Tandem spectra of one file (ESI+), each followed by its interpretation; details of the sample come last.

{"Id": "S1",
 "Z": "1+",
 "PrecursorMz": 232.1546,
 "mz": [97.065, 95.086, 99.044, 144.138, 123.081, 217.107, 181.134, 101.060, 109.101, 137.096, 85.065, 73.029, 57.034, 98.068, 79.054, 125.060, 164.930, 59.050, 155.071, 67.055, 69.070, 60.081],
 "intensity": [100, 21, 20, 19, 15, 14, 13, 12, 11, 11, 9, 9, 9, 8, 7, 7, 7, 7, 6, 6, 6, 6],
 "ann": ["C6H9O+", "C7H11+", "C5H7O2+", "", "C8H11O+", "", "", "C5H9O2+", "C8H13+", "C9H13O+", "C5H9O+", "C3H5O2+", "C3H5O+", "", "C6H7+", "C7H9O2+", "", "C3H7O+", "C8H11O3+", "C5H7+", "C5H9+", ""]}
Interpretation: C11H22NO4+; most likely C11H18O4 as [M+NH4]+. No structure assigned. Observed at 3.1 min.

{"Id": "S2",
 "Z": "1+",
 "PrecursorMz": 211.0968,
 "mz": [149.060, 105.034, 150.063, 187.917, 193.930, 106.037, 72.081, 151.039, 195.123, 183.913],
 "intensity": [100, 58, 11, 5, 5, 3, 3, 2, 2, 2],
 "ann": ["C9H9O2+", "C7H5O+", "", "", "", "", "", "", "", ""]}
Interpretation: C11H15O4+; most likely C11H14O4 as [M+H]+. No structure assigned. Class: Benzene and substituted derivatives. Observed at 1.3 min.
Structure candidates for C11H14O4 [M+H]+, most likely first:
2-(2-Hydroxyethoxy)ethyl benzoate, O=C(OCCOCCO)c1ccccc1, p=56%
other, p=44%

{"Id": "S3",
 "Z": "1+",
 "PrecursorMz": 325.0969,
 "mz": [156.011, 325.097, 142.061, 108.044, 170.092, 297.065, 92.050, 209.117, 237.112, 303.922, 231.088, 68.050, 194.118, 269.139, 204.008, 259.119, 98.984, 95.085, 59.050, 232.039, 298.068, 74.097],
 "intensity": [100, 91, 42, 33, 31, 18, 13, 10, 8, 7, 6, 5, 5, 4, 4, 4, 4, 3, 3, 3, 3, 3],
 "ann": ["C6H6NO2S+", "C13H17N4O4S+ (precursor)", "C5H8N3O2+", "C6H6NO+", "C7H12N3O2+", "C11H13N4O4S+", "C6H6N+", "", "", "", "C11H11N4O2+", "C4H6N+", "C11H16NO2+", "", "C5H6N3O4S+", "", "", "", "", "", "", ""]}
Interpretation: C13H17N4O4S+; most likely C13H16N4O4S as [M+H]+. No structure assigned. Class: Benzene and substituted derivatives. Observed at 3.5 min.
Structure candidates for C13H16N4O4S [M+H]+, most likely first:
CCOc1nc(NS(=O)(=O)c2ccc(N)cc2)cc(OC)n1 (in silico), p=9%
CCOc1cc(NS(=O)(=O)c2ccc(N)cc2)nc(OC)n1 (in silico), p=5%
CCOc1cc(OC)nc(NS(=O)(=O)c2ccc(N)cc2)n1 (in silico), p=3%
other, p=83%

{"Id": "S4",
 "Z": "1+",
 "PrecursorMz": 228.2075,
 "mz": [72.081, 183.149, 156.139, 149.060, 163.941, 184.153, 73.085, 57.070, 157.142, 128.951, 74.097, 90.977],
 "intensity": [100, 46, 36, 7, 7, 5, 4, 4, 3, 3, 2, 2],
 "ann": ["C4H10N+", "C10H19N2O+", "C9H18NO+", "", "", "", "", "", "", "", "", ""]}
Interpretation: Composition C12H26N3O+; not identified further. Observed at 2.1 min.

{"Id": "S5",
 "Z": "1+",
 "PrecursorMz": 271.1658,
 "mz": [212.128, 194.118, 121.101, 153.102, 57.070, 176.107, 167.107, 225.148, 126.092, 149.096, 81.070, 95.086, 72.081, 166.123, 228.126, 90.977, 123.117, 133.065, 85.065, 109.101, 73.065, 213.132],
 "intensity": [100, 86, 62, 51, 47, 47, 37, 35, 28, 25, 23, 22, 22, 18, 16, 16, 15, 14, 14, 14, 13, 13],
 "ann": ["C11H18NO3+", "C11H16NO2+", "C9H13+", "C8H13N2O+", "C4H9+", "C11H14NO+", "C10H15O2+", "", "C7H12NO+", "C10H13O+", "C6H9+", "C7H11+", "C4H10N+", "C10H16NO+", "", "", "C9H15+", "C9H9O+", "C5H9O+", "C8H13+", "C4H9O+", ""]}
Interpretation: C13H23N2O4+; most likely C13H19NO4 as [M+NH4]+. No structure assigned. Observed at 3.5 min.

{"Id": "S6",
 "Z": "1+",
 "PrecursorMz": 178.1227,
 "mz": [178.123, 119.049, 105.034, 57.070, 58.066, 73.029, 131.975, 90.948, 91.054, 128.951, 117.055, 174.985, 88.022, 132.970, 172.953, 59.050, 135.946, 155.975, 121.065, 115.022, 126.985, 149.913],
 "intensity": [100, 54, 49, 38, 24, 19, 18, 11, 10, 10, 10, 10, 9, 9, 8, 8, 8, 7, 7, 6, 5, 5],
 "ann": ["C11H16NO+ (precursor)", "C8H7O+", "C7H5O+", "C4H9+", "C3H8N+", "", "", "", "C7H7+", "", "", "", "", "", "", "C3H7O+", "", "", "C8H9O+", "", "", ""]}
Interpretation: Composition C11H16NO+; not identified further. Observed at 1.9 min.

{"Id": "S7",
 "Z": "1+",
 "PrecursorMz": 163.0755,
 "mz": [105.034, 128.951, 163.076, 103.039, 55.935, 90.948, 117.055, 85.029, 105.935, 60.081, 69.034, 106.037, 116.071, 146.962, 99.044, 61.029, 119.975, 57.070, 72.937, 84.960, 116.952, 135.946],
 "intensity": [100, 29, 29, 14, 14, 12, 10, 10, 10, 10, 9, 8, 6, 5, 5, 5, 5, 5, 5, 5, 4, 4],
 "ann": ["C7H5O+", "", "C10H11O2+ (precursor)", "", "", "", "", "C4H5O2+", "", "", "C4H5O+", "", "", "", "C5H7O2+", "C2H5O2+", "", "", "", "", "", ""]}
Interpretation: Composition C10H11O2+; not identified further. May be an in-source fragment. Observed at 0.9 min.

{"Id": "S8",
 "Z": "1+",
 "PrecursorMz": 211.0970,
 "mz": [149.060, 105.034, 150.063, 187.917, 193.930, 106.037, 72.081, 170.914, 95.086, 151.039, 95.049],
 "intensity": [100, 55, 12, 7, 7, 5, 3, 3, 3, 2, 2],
 "ann": ["C9H9O2+", "C7H5O+", "", "", "", "", "", "", "", "", ""]}
Interpretation: C11H15O4+; most likely C11H14O4 as [M+H]+. No structure assigned. Class: Benzene and substituted derivatives. Observed at 0.9 min.
Structure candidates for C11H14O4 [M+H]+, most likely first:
2-(2-Hydroxyethoxy)ethyl benzoate, O=C(OCCOCCO)c1ccccc1, p=56%
other, p=44%

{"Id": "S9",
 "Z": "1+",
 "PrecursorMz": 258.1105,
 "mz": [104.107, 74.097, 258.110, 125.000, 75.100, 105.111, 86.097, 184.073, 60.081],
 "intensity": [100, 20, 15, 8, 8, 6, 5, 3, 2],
 "ann": ["C5H14NO+", "", "C8H21NO6P+ (precursor)", "C2H6O4P+", "", "", "C5H12N+", "C5H15NO4P+", "C3H10N+"]}
Interpretation: Tentative: Glycero-3-phosphocholine (C8H20NO6P, [M+H]+), C[N+](C)(C)CCOP(=O)([O-])OCC(O)CO, or a close isomer. Observed at 2.1 min.

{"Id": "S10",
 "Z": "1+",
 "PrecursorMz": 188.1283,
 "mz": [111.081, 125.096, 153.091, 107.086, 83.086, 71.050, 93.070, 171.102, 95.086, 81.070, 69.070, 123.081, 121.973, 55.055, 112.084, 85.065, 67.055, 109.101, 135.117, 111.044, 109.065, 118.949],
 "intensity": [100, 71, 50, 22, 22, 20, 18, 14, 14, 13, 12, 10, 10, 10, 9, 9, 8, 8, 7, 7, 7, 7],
 "ann": ["C7H11O+", "C8H13O+", "C9H13O2+", "C8H11+", "C6H11+", "C4H7O+", "C7H9+", "C9H15O3+", "C7H11+", "C6H9+", "C5H9+", "C8H11O+", "", "C4H7+", "", "C5H9O+", "C5H7+", "C8H13+", "", "C6H7O2+", "C7H9O+", ""]}
Interpretation: C9H18NO3+; most likely C9H14O3 as [M+NH4]+. No structure assigned. Observed at 2.4 min.

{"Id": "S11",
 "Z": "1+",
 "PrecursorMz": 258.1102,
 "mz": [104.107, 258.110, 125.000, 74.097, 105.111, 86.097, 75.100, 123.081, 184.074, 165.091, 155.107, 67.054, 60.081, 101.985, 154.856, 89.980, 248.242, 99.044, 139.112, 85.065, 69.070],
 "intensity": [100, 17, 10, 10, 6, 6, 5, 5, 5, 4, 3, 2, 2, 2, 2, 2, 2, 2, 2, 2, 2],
 "ann": ["C5H14NO+", "C8H21NO6P+ (precursor)", "C2H6O4P+", "", "", "C5H12N+", "", "", "C5H15NO4P+", "", "", "", "C3H10N+", "", "", "", "", "", "", "", ""]}
Interpretation: C8H21NO6P, [M]+: Glycero-3-phosphocholine or an isomer (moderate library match). C[N+](C)(C)CCOP(=O)(O)OCC(O)CO. Observed at 2.8 min.

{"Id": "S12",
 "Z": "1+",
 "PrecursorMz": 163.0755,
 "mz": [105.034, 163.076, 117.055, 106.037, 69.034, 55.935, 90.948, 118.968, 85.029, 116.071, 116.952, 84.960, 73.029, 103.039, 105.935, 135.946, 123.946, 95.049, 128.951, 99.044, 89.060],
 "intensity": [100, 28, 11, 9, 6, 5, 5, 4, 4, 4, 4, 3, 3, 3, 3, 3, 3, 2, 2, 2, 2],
 "ann": ["C7H5O+", "C10H11O2+ (precursor)", "", "", "C4H5O+", "", "", "", "C4H5O2+", "", "", "", "", "", "", "", "", "", "", "", ""]}
Interpretation: Composition C10H11O2+; not identified further. May be an in-source fragment. Observed at 1.7 min.

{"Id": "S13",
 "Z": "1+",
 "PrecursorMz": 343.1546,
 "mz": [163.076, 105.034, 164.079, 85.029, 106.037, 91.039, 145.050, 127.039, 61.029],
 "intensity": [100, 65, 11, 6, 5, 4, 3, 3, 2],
 "ann": ["C10H11O2+", "C7H5O+", "", "C4H5O2+", "", "", "", "", ""]}
Interpretation: Composition C20H23O5+; not identified further. Class: Benzene and substituted derivatives. Observed at 1.6 min.

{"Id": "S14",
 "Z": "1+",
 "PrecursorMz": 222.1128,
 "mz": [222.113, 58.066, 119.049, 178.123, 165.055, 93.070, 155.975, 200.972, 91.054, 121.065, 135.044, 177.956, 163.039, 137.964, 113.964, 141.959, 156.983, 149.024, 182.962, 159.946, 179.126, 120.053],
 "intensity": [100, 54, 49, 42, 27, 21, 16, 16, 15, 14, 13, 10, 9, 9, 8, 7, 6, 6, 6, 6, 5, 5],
 "ann": ["C12H16NO3+ (precursor)", "C3H8N+", "C8H7O+", "C11H16NO+", "C9H9O3+", "C7H9+", "", "", "C7H7+", "C8H9O+", "C8H7O2+", "", "C9H7O3+", "", "", "", "", "C8H5O3+", "", "", "", ""]}
Interpretation: Composition C12H16NO3+; not identified further. Observed at 1.4 min.

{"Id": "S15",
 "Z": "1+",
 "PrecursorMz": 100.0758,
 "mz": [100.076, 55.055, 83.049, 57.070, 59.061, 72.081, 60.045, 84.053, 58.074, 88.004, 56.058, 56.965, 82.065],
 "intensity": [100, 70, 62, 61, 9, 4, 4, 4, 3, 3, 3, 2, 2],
 "ann": ["C5H10NO+ (precursor)", "C4H7+", "C5H7O+", "C4H9+", "", "C4H10N+", "C2H6NO+", "", "", "", "", "", ""]}
Interpretation: Composition C5H10NO+; not identified further. Observed at 3.0 min.

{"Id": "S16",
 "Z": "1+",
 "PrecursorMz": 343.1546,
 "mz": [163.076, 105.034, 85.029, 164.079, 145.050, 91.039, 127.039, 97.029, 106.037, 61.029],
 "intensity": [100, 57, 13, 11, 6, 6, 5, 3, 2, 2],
 "ann": ["C10H11O2+", "C7H5O+", "C4H5O2+", "", "C6H9O4+", "C3H7O3+", "C6H7O3+", "", "", ""]}
Interpretation: Composition C20H23O5+; not identified further. Class: Benzene and substituted derivatives. Observed at 1.2 min.

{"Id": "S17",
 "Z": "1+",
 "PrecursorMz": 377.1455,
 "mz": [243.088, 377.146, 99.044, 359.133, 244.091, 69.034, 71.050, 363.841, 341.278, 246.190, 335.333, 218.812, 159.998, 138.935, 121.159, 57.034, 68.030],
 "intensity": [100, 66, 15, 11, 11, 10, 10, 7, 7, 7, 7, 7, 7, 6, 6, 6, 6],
 "ann": ["C12H11N4O2+", "C17H21N4O6+ (precursor)", "C5H7O2+", "", "", "C4H5O+", "C4H7O+", "", "", "", "", "", "", "", "", "C3H5O+", ""]}
Interpretation: [M+H]+ of C17H20N4O6: Riboflavin, Cc1cc2nc3c(=O)[nH]c(=O)nc-3n(CC(O)C(O)C(O)CO)c2cc1C, or an isomer much like it. Class: Pteridines and derivatives. Observed at 2.3 min.
Structure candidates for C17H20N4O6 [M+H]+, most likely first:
Riboflavin, Cc1cc2nc3c(=O)[nH]c(=O)nc-3n(CC(O)C(O)C(O)CO)c2cc1C, p=42%
Cc1ccc2c(nc3c(=O)[nH]c(=O)nc-3n2CC(O)C(O)C(O)CO)c1C, p=5%
C=c1nc2c(c(=O)[nH]1)=Nc1cc(C)c(O)cc1N2CC(O)C(O)C(O)CO, p=4%
other, p=49%

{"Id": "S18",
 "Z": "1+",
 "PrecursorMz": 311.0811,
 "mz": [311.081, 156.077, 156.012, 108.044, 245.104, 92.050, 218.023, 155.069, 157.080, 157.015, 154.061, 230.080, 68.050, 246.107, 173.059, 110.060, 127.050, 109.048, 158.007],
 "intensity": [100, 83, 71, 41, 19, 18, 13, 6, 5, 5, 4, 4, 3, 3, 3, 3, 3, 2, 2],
 "ann": ["C12H15N4O4S+ (precursor)", "C6H10N3O2+", "C6H6NO2S+", "C6H6NO+", "C12H13N4O2+", "C6H6N+", "C6H8N3O4S+", "", "", "", "C6H8N3O2+", "", "", "", "", "C6H8NO+", "C5H7N2O2+", "", ""]}
Interpretation: [M+H]+ of Sulfadimethoxine (C12H14N4O4S); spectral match. COc1cc(NS(=O)(=O)c2ccc(N)cc2)nc(OC)n1 The isomer Sulfadoxine (COc1ncnc(NS(=O)(=O)c2ccc(N)cc2)c1OC) fits about as well. Observed at 1.0 min.

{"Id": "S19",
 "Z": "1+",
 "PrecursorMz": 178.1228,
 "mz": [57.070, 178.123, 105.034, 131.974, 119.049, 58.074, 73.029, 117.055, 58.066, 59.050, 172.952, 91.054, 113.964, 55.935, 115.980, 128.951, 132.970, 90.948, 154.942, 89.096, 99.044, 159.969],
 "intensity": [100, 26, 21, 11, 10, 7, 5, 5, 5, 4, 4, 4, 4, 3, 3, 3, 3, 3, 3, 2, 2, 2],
 "ann": ["C4H9+", "C11H16NO+ (precursor)", "C7H5O+", "", "C8H7O+", "", "", "", "C3H8N+", "", "", "", "", "", "", "", "", "", "", "", "", ""]}
Interpretation: Composition C11H16NO+; not identified further. Observed at 1.0 min.

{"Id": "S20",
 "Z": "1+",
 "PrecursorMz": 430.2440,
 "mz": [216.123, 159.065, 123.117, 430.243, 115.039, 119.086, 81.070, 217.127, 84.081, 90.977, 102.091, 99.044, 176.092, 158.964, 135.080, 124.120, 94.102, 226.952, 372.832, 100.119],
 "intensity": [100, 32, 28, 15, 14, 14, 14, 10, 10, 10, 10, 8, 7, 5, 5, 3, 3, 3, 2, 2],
 "ann": ["C10H18NO4+", "C7H11O4+", "C9H15+", "C21H36NO8+ (precursor)", "C5H7O3+", "C9H11+", "C6H9+", "", "C5H10N+", "", "C5H12NO+", "C5H7O2+", "C7H14NO4+", "", "C9H11O+", "", "", "", "", ""]}
Interpretation: C21H36NO8+; most likely C21H35NO8 as [M+H]+. No structure assigned. Class: Carboxylic acids and derivatives. Observed at 2.7 min.
Structure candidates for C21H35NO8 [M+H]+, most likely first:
COC(=O)CCC(=O)OCCN1C(C)(C)CC(OC(=O)CCC(=O)OC)CC1(C)C, p=57%
other, p=43%

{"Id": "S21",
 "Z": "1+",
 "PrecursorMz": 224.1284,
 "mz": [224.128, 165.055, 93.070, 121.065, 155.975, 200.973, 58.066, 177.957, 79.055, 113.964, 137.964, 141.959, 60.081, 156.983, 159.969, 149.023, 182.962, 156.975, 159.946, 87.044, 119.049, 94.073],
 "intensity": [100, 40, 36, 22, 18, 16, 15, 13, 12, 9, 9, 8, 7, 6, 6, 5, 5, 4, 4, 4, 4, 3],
 "ann": ["C12H18NO3+ (precursor)", "C9H9O3+", "C7H9+", "C8H9O+", "", "", "C3H8N+", "", "C6H7+", "", "", "", "C3H10N+", "", "", "", "", "", "", "C4H7O2+", "C8H7O+", ""]}
Interpretation: Composition C12H18NO3+; not identified further. Observed at 1.0 min.

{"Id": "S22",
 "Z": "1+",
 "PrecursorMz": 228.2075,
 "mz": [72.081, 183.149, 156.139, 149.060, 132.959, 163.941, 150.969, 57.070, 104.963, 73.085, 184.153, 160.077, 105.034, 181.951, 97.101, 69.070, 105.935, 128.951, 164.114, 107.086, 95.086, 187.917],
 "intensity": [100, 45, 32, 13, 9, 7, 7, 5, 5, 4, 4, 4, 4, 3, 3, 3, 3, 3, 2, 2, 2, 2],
 "ann": ["C4H10N+", "C10H19N2O+", "C9H18NO+", "", "", "", "", "C4H9+", "", "", "", "", "", "", "", "", "", "", "", "", "", ""]}
Interpretation: Composition C12H26N3O+; not identified further. Observed at 1.6 min.

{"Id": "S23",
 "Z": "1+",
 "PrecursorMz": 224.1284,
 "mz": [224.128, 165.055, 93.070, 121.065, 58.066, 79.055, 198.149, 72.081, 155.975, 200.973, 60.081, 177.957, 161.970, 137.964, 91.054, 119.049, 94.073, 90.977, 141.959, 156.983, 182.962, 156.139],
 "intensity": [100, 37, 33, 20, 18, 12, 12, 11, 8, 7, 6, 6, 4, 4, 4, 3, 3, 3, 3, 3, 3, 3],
 "ann": ["C12H18NO3+ (precursor)", "C9H9O3+", "C7H9+", "C8H9O+", "C3H8N+", "C6H7+", "", "C4H10N+", "", "", "C3H10N+", "", "", "", "C7H7+", "C8H7O+", "", "", "", "", "", ""]}
Interpretation: Composition C12H18NO3+; not identified further. Observed at 2.9 min.

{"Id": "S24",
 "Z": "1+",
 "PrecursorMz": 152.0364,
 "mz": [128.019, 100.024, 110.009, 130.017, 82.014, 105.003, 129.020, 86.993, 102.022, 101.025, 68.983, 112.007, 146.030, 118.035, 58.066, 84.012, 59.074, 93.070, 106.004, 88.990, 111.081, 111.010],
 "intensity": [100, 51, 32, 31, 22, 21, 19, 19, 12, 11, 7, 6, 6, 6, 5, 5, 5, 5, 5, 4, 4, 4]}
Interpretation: No annotation. Observed at 3.1 min.

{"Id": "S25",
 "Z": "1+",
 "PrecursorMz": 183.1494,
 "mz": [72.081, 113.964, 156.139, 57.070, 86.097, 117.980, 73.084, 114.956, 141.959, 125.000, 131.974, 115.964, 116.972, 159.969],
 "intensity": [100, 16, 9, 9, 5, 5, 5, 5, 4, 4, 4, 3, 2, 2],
 "ann": ["C4H10N+", "", "C9H18NO+", "C4H9+", "C5H12N+", "", "", "", "", "", "", "", "", ""]}
Interpretation: C10H19N2O+; most likely C10H18N2O as [M+H]+. No structure assigned. Observed at 3.1 min.

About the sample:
Sample origin: Mus musculus
Mass spectrometer: Q Exactive
Method: C18 positive mode DDA Q Exactive
Data set: Maternal Infant Mouse Antibiotics
